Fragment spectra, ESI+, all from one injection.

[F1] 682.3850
87.0446	10	C4H7O2+
89.0602	100	C4H9O2+
133.0860	71
177.1121	18	C8H17O4+
503.3061	18	C22H47O12+
Which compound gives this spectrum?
C28H60NO17+; most likely C28H56O17 as [M+NH4]+. No structure assigned. It comes off at 230 s.
Possible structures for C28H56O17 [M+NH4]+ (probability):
OCCOCCOCCOCCOCCOCCOCCOCCOCCOCCOCCOC1OC(CO)C(O)C(O)C1O (in silico) (16%)
not listed (84%)

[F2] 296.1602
84.0814	1	C5H10N+
86.0970	1	C5H12N+
87.0446	4	C4H7O2+
89.0602	6
103.0394	11	C4H7O3+
131.0704	3	C6H11O3+
133.0860	2
147.0650	1	C6H11O4+
162.1025	21	C9H12N3+
175.0968	2	C8H15O4+
177.1127	1
191.0915	1
251.1488	1
269.1591	1
278.1460	2
279.1448	3
296.1599	100	C14H22N3O4+ precursor
Annotation?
Formula C14H21N3O4 ([M+H]+), rings plus double bonds: 6. No structure assigned. It comes off at 204 s.

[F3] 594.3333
87.0447	6	C4H7O2+
89.0603	100	C4H9O2+
133.0861	76
177.1122	20	C8H17O4+
221.1384	5	C10H21O5+
415.2539	39	C18H39O10+
What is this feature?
C24H52NO15+; most likely C24H48O15 as [M+NH4]+. No structure assigned. It comes off at 216 s.
Possible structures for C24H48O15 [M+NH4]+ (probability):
OCCOCCOCCOCCOCCOCCOCCOCCOCCOC1OC(CO)C(O)C(O)C1O (in silico) (21%)
not listed (79%)

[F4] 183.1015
81.0705	5	C6H9+
93.0704	5	C7H9+
95.0860	36	C7H11+
109.0652	15	C7H9O+
109.1015	9	C8H13+
113.9640	6
119.0858	15	C9H11+
121.1014	6
123.0806	100
125.0599	5	C7H9O2+
137.0961	20
147.0804	10
165.0910	15	C10H13O2+
183.1017	12	C10H15O3+ precursor
What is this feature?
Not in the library, but it fragments like Cantharidin (CC12C(=O)OC(=O)C1(C)C1CCC2O1) offset by -13.9793 = +H2 -O. Likely C10H14O3, observed as [M+H]+. The link is tentative. It comes off at 213 s.

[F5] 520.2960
87.0446	5	C4H7O2+
89.0602	100	C4H9O2+
133.0860	73
177.1122	22	C8H17O4+
283.1750	5	C12H27O7+
327.2013	6	C14H31O8+
371.2275	57	C16H35O9+
Annotation?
C21H46NO13+; most likely C21H42O13 as [M+NH4]+. No structure assigned. Likely class: Organooxygen compounds. It comes off at 213 s.
Possible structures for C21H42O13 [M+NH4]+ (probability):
OCCOCCOCCOCCOCCOCCOCCOCCOC1OCC(O)C(O)C1O (in silico) (10%)
OCCOCCOCCOCCOCCOCCOCCOCCOC1OC(CO)C(O)C1O (in silico) (5%)
not listed (85%)

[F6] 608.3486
87.0446	8	C4H7O2+
89.0602	100	C4H9O2+
133.0860	74
177.1122	20	C8H17O4+
459.2800	31	C20H43O11+
Annotation?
C25H54NO15+; most likely C25H50O15 as [M+NH4]+. No structure assigned. It comes off at 242 s.
Possible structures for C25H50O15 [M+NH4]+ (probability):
OCCOCCOCCOCCOCCOCCOCCOCCOCCOCCOC1OCC(O)C(O)C1O (in silico) (13%)
OCCOCCOCCOCCOCCOCCOCCOCCOCCOCCOC1OC(CO)C(O)C1O (in silico) (6%)
O=C(O)OCCOCCOCCOCCOCCOCCOCCOCCOCCOCCOCCOCCO (4%)
not listed (77%)

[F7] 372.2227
86.0971	6
87.0446	4	C4H7O2+
89.0603	63	C4H9O2+
117.0549	100	C5H9O3+
133.0861	42
161.0810	9	C7H13O4+
177.1123	10	C8H17O4+
291.1223	4
327.2015	10	C14H31O8+
337.1274	6
355.1954	12
What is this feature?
Composition C15H34NO9+; not identified further. It comes off at 237 s.

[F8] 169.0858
79.0548	9	C6H7+
81.0705	40	C6H9+
95.0860	5
109.0651	100	C7H9O+
111.0443	27	C6H7O2+
123.0806	49
127.0754	12	C7H11O2+
141.0910	6
151.0753	10	C9H11O2+
169.0857	15	C9H13O3+ precursor
Which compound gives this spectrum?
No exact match. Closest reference: 3-hydroxy-4,6-nonadienoic acid, CCC=CC=CC(O)CC(=O)O ([M+H-H2O]+ 153.0910), shifted by +15.9949 (+O). Ion formula C9H13O3+. Treat the relationship as a lead only. It comes off at 192 s.

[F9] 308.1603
83.0610	58	C4H7N2+
84.0450	31	C4H6NO+
86.0970	8	C5H12N+
101.0714	6	C4H9N2O+
120.0810	93	C8H10N+
162.1026	4	C9H12N3+
180.1019	66	C10H14NO2+
186.0914	10	C12H12NO+
230.1292	21	C13H16N3O+
231.1129	67	C13H15N2O2+
259.1076	7	C14H15N2O3+
290.1497	100	C15H20N3O3+
291.1340	31	C15H19N2O4+
Which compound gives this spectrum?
C15H22N3O4+; most likely C15H21N3O4 as [M+H]+. No structure assigned. It comes off at 223 s.
Possible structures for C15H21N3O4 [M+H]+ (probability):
COC(=O)C(Cc1ccccc1)NC(=O)C(N)CCC(N)=O (in silico) (21%)
not listed (79%)

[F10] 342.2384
84.0562	3	C3H6N3+
85.0402	2	C3H5N2O+
86.0970	4	C5H12N+
87.0446	14	C4H7O2+
89.0602	2
97.0653	1	C6H9O+
102.0666	15	C3H8N3O+
103.0394	7	C4H7O3+
103.0757	2	C5H11O2+
116.0709	4	C5H10NO2+
117.0549	25	C5H9O3+
133.0859	2
161.0810	1	C7H13O4+
199.1805	2	C11H23N2O+
282.2056	1
306.2177	2	C17H28N3O2+
307.1183	2
307.2018	2	C17H27N2O3+
324.2280	27	C17H30N3O3+
342.2387	100	C17H32N3O4+ precursor
What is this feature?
C17H32N3O4+; most likely C17H31N3O4 as [M+H]+. No structure assigned. It comes off at 228 s.

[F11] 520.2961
86.0970	4
87.0447	5	C4H7O2+
89.0603	100	C4H9O2+
133.0861	71
177.1122	18	C8H17O4+
283.1757	5	C12H27O7+
327.2013	27	C14H31O8+
371.2277	36	C16H35O9+
Best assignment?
C21H46NO13+; most likely C21H42O13 as [M+NH4]+. No structure assigned. It comes off at 191 s.
Possible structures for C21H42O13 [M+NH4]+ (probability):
OCCOCCOCCOCCOCCOCCOCCOCCOC1OCC(O)C(O)C1O (in silico) (10%)
OCCOCCOCCOCCOCCOCCOCCOCCOC1OC(CO)C(O)C1O (in silico) (5%)
not listed (85%)

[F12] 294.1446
120.0810	14	C8H10N+
162.1026	100	C9H12N3+
180.1018	9	C10H14NO2+
294.1417	7
What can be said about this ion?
C14H20N3O4+; most likely C14H19N3O4 as [M+H]+. No structure assigned. It comes off at 222 s.

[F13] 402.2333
75.0447	9	C3H7O2+
89.0603	49	C4H9O2+
133.0860	43
177.1124	6	C8H17O4+
239.1489	100	C10H23O6+
Which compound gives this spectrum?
C16H36NO10+; most likely C16H32O10 as [M+NH4]+. No structure assigned. Likely class: Organooxygen compounds. It comes off at 177 s.

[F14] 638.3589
87.0446	8	C4H7O2+
89.0602	100	C4H9O2+
133.0860	74
177.1122	19	C8H17O4+
459.2800	26	C20H43O11+
What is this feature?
C26H56NO16+; most likely C26H52O16 as [M+NH4]+. No structure assigned. It comes off at 224 s.
Possible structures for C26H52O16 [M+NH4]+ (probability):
OCCOCCOCCOCCOCCOCCOCCOCCOCCOCCOC1OC(CO)C(O)C(O)C1O (in silico) (18%)
OCCOCCOCCOCCOCCOCCOCCOCCOCCOCCOCC1OC(O)C(O)C(O)C1O (4%)
not listed (78%)

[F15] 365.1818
75.0560	100	C2H7N2O+
84.0450	29	C4H6NO+
84.0814	5	C5H10N+
86.0970	10	C5H12N+
96.0449	6	C5H6NO+
120.0810	70	C8H10N+
123.0807	5
124.0395	11	C6H6NO2+
129.0660	50	C5H9N2O2+
129.1021	4	C6H13N2O+
141.0658	24	C6H9N2O2+
152.0343	53	C7H6NO3+
158.0923	5	C6H12N3O2+
163.0752	5	C10H11O2+
169.0608	96	C7H9N2O3+
180.1019	66	C10H14NO2+
186.0874	73	C7H12N3O3+
231.1135	17	C13H15N2O2+
271.1081	4	C15H15N2O3+
291.1340	20	C15H19N2O4+
331.1292	4
347.1151	5
347.1593	7
348.1530	5
Annotation?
C17H25N4O5+; most likely C17H24N4O5 as [M+H]+. No structure assigned. It comes off at 223 s.
Possible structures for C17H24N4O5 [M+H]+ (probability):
COC(=O)C(Cc1ccccc1)NC(=O)C(CCC(N)=O)NC(=O)CN (in silico) (16%)
not listed (84%)

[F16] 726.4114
87.0446	13	C4H7O2+
89.0603	100	C4H9O2+
131.0705	4	C6H11O3+
133.0861	68
177.1122	18	C8H17O4+
547.3327	13	C24H51O13+
What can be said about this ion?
C30H64NO18+; most likely C30H60O18 as [M+NH4]+. No structure assigned. It comes off at 243 s.
Possible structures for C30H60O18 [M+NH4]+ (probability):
OCCOCCOCCOCCOCCOCCOCCOCCOCCOCCOCCOCCOC1OC(CO)C(O)C(O)C1O (in silico) (18%)
not listed (82%)

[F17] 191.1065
79.0548	4	C6H7+
85.0654	5	C5H9O+
93.0704	7	C7H9+
105.0702	5	C8H9+
107.0495	6	C7H7O+
121.0651	5	C8H9O+
121.1014	34
131.0856	11	C10H11+
135.0805	8
145.1012	10	C11H13+
149.0961	100
163.1117	6	C11H15O+
173.0956	9	C12H13O+
191.1066	20	C12H15O2+ precursor
Best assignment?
Composition C12H15O2+; not identified further. May be an in-source fragment. It comes off at 238 s.

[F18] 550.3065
89.0602	100	C4H9O2+
133.0860	73
177.1122	22	C8H17O4+
283.1749	5	C12H27O7+
371.2275	49	C16H35O9+
Identity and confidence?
C22H48NO14+; most likely C22H44O14 as [M+NH4]+. No structure assigned. It comes off at 195 s.
Possible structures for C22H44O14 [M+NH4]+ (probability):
OCCOCCOCCOCCOCCOCCOCCOCCOC1OC(CO)C(O)C(O)C1O (in silico) (20%)
not listed (80%)

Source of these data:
Source given for the study: environmental samples
Acquired on: Q Exactive
Sample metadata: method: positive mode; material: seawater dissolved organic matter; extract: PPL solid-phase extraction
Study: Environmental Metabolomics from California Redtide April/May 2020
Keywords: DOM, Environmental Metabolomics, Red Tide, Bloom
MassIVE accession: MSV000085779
